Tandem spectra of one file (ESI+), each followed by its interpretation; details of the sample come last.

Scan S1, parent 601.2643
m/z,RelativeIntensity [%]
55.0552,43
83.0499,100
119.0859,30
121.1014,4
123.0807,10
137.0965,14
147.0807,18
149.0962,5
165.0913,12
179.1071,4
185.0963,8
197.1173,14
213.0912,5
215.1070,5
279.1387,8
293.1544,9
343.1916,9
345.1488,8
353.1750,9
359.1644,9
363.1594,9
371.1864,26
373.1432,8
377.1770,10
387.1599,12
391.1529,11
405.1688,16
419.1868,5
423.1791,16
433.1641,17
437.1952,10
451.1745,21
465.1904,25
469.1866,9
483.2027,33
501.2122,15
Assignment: Ion C32H41O11+, likely [M+H]+ of C32H40O11; structure open. Confidence 0.93. Retention 3.0 min.
Peak formulas, by exact mass: m/z 55.0552 C4H7+; m/z 83.0499 C5H7O+; m/z 119.0859 C9H11+; m/z 121.1014 C9H13+; m/z 123.0807 C8H11O+; m/z 137.0965 C9H13O+; m/z 147.0807 C10H11O+; m/z 149.0962 C10H13O+; m/z 165.0913 C10H13O2+; m/z 179.1071 C11H15O2+; m/z 185.0963 C13H13O+; m/z 197.1173 C11H17O3+; m/z 213.0912 C14H13O2+; m/z 215.1070 C14H15O2+; m/z 279.1387 C19H19O2+; m/z 293.1544 C20H21O2+; m/z 343.1916 C21H27O4+; m/z 345.1488 C23H21O3+; m/z 353.1750 C22H25O4+; m/z 359.1644 C24H23O3+; m/z 363.1594 C23H23O4+; m/z 371.1864 C22H27O5+; m/z 377.1770 C24H25O4+; m/z 419.1868 C26H27O5+; m/z 465.1904 C27H29O7+; m/z 469.1866 C26H29O8+; m/z 483.2027 C27H31O8+; m/z 501.2122 C27H33O9+

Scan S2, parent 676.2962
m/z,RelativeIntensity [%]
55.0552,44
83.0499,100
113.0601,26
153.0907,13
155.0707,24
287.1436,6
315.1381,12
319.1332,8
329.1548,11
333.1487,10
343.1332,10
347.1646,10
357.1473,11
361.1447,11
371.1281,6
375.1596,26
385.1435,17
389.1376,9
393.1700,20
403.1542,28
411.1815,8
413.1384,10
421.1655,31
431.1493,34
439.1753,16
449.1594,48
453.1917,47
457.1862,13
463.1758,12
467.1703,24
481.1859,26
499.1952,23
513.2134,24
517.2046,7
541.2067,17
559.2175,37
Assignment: Ion C34H46NO13+, likely [M+NH4]+ of C34H42O13; structure open. Confidence 0.98. Retention 3.0 min.
Peak formulas, by exact mass: m/z 55.0552 C4H7+; m/z 83.0499 C5H7O+; m/z 113.0601 C6H9O2+; m/z 153.0907 C9H13O2+; m/z 155.0707 C8H11O3+; m/z 287.1436 C21H19O+; m/z 315.1381 C22H19O2+; m/z 319.1332 C21H19O3+; m/z 329.1548 C23H21O2+; m/z 333.1487 C22H21O3+; m/z 343.1332 C23H19O3+; m/z 347.1646 C23H23O3+; m/z 361.1447 C23H21O4+; m/z 371.1281 C24H19O4+; m/z 375.1596 C24H23O4+; m/z 393.1700 C24H25O5+; m/z 411.1815 C24H27O6+; m/z 421.1655 C25H25O6+; m/z 439.1753 C25H27O7+; m/z 453.1917 C26H29O7+; m/z 457.1862 C25H29O8+; m/z 467.1703 C26H27O8+; m/z 481.1859 C27H29O8+; m/z 513.2134 C28H33O9+; m/z 541.2067 C29H33O10+; m/z 559.2175 C29H35O11+

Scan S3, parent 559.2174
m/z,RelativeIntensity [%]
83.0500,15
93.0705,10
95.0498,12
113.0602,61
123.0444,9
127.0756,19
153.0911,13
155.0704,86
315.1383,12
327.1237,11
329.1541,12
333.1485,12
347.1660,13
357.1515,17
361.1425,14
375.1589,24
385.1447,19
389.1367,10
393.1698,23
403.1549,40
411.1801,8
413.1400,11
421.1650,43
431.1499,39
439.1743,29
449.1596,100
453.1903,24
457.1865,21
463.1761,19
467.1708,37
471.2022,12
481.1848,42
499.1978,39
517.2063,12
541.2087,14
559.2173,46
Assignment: The ion is C29H35O11+. Confidence 1.00. Retention 3.0 min.
Peak formulas, by exact mass: m/z 83.0500 C5H7O+; m/z 93.0705 C7H9+; m/z 95.0498 C6H7O+; m/z 113.0602 C6H9O2+; m/z 123.0444 C7H7O2+; m/z 127.0756 C7H11O2+; m/z 153.0911 C9H13O2+; m/z 155.0704 C8H11O3+; m/z 315.1383 C22H19O2+; m/z 327.1237 C19H19O5+; m/z 329.1541 C23H21O2+; m/z 333.1485 C22H21O3+; m/z 347.1660 C23H23O3+; m/z 375.1589 C24H23O4+; m/z 393.1698 C24H25O5+; m/z 411.1801 C24H27O6+; m/z 413.1400 C26H21O5+; m/z 421.1650 C25H25O6+; m/z 431.1499 C26H23O6+; m/z 449.1596 C26H25O7+; m/z 453.1903 C26H29O7+; m/z 457.1865 C25H29O8+; m/z 463.1761 C27H27O7+; m/z 467.1708 C26H27O8+; m/z 471.2022 C26H31O8+; m/z 499.1978 C27H31O9+; m/z 517.2063 C27H33O10+; m/z 541.2087 C29H33O10+; m/z 559.2173 C29H35O11+ (precursor)

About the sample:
Organism or sample type: Astrotrichilia valiandra
Instrument: Q Exactive
Extract: ethyl acetate (100%)
Method: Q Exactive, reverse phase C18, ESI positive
Material: leaves
Project: sdiv ecometabolomics toydataset
